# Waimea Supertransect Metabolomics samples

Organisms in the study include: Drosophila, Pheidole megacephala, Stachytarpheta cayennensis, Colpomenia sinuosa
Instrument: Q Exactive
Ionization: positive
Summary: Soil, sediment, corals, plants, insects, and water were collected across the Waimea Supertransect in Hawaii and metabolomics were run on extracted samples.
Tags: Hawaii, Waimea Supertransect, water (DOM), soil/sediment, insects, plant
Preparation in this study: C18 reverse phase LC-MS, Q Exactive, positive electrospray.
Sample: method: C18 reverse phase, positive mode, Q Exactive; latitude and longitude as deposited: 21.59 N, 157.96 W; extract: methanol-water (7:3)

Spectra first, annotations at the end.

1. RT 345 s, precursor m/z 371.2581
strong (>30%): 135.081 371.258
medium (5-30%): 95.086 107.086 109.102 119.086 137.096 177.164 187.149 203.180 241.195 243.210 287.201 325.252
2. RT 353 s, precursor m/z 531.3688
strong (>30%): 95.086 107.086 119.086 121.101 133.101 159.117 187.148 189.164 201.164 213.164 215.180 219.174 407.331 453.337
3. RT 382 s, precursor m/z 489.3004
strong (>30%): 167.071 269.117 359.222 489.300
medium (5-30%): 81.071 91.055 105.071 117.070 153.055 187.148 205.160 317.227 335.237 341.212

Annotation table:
1 (371.2581): Ion formula C24H35O3+; adduct and structure open.
Peak formulas, by exact mass: m/z 371.258 C24H35O3+ precursor; m/z 325.252 C23H33O+ (CH2O2 lost); m/z 287.201 C19H27O2+ (C5H8O lost); m/z 243.210 C18H27+; m/z 241.195 C18H25+; m/z 203.180 C15H23+; m/z 187.149 C14H19+; m/z 177.164 C13H21+; m/z 137.096 C9H13O+; m/z 135.081 C9H11O+; m/z 119.086 C9H11+; m/z 109.102 C8H13+; m/z 107.086 C8H11+; m/z 95.086 C7H11+
2 (531.3688): Ion C32H51O6+, likely [M+H]+ of C32H50O6; structure open. Likely class: Prenol lipids.
Peak formulas, by exact mass: m/z 453.337 C30H45O3+ (C2H6O3 lost); m/z 407.331 C29H43O+; m/z 219.174 C15H23O+; m/z 215.180 C16H23+; m/z 213.164 C16H21+; m/z 201.164 C15H21+; m/z 189.164 C14H21+; m/z 187.148 C14H19+; m/z 159.117 C12H15+; m/z 133.101 C10H13+; m/z 121.101 C9H13+; m/z 119.086 C9H11+; m/z 107.086 C8H11+; m/z 95.086 C7H11+
3 (489.3004): Precursor ion composition C32H41O4+; no structure assigned.
Peak formulas, by exact mass: m/z 489.300 C32H41O4+ precursor; m/z 359.222 C22H31O4+; m/z 341.212 C22H29O3+; m/z 335.237 C24H31O+; m/z 317.227 C24H29+; m/z 269.117 C17H17O3+; m/z 205.160 C14H21O+; m/z 187.148 C14H19+; m/z 167.071 C9H11O3+; m/z 153.055 C8H9O3+; m/z 117.070 C9H9+; m/z 105.071 C8H9+; m/z 91.055 C7H7+; m/z 81.071 C6H9+
